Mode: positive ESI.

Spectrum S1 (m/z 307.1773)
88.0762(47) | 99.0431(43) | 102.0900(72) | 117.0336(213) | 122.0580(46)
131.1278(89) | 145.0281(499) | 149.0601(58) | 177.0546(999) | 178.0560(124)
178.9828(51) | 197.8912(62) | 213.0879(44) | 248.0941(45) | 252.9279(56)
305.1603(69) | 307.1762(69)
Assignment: The precursor loses C10H8O3 (a feruloyl unit) to 131.1278. Diagnostic: 177.0546 feruloyl acylium. [M+H]+ of C15H22N4O3. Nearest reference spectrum Feruloyl agmatine, COc1cc(C=CC(=O)NCCCCN=C(N)N)ccc1O; the fit is partial, so an isomer is as likely. RT 0.8 min.

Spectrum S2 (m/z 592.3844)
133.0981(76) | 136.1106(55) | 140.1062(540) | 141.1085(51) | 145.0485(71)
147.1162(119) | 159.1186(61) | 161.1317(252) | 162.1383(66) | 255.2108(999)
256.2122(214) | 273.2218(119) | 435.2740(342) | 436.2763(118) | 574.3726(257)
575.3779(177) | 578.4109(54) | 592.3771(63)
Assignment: Main product ions: 435.2740 C25H39O6+, 255.2108 C19H27+, 140.1062 C8H14NO+. Likely formula C33H53NO8 ([M+H]+, ion C33H54NO8+). Likely class: Steroids and steroid derivatives. Estimated probability 0.90. RT 2.9 min.
Possible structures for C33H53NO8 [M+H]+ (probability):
  11% CC1CNC2(OC3CC4C5CCC6CC(OC7OC(CO)C(O)C(O)C7O)CCC6(C)C5CCC4(C)C3C2C)C(=O)C1 (in silico)
  4% CC1CN=C(C(C)C2CCC3C4CC(O)C5CC(OC6OC(CO)C(O)C(O)C6O)CCC5(C)C4CCC23C)CC1=O (in silico)
  85% other

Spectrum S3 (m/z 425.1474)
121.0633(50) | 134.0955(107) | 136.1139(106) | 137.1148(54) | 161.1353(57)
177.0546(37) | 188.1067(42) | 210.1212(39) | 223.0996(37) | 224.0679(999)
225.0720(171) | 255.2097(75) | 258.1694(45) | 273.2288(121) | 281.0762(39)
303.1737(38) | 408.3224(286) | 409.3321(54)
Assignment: [2M+Na]+ of C12H11NO2: CNC(=O)Oc1cccc2ccccc12. Likely class: Naphthalenes. This ion alone may not settle the call. Estimated probability 0.93. RT 4.4 min.

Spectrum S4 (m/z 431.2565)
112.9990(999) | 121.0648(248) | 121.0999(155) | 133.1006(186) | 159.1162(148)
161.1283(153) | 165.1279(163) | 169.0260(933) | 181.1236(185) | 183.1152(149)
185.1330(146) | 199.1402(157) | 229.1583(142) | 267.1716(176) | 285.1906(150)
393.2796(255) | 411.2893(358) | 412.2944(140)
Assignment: Ion formula C22H40O6P+; adduct and structure open. This ion alone may not settle the call. Estimated probability 0.91. RT 8.1 min.

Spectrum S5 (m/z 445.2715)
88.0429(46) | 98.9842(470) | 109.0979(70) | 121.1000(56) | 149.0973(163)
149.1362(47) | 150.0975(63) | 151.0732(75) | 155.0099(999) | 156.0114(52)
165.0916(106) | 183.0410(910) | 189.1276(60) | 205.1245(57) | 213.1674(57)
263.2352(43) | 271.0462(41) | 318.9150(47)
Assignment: Ion formula C23H42O6P+; adduct and structure open. This ion alone may not settle the call. Estimated probability 0.94. RT 8.6 min.

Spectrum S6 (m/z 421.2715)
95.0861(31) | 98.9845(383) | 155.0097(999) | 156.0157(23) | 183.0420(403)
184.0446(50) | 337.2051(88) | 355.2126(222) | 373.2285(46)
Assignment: Ion formula C21H42O6P+; adduct and structure open. This ion alone may not settle the call. Estimated probability 0.98. RT 9.4 min.

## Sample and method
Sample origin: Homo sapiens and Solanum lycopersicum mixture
Instrument: maXis
Extract: 70/30 methanol/water, SPE Oasis HLB
Serum percent: 0
Material: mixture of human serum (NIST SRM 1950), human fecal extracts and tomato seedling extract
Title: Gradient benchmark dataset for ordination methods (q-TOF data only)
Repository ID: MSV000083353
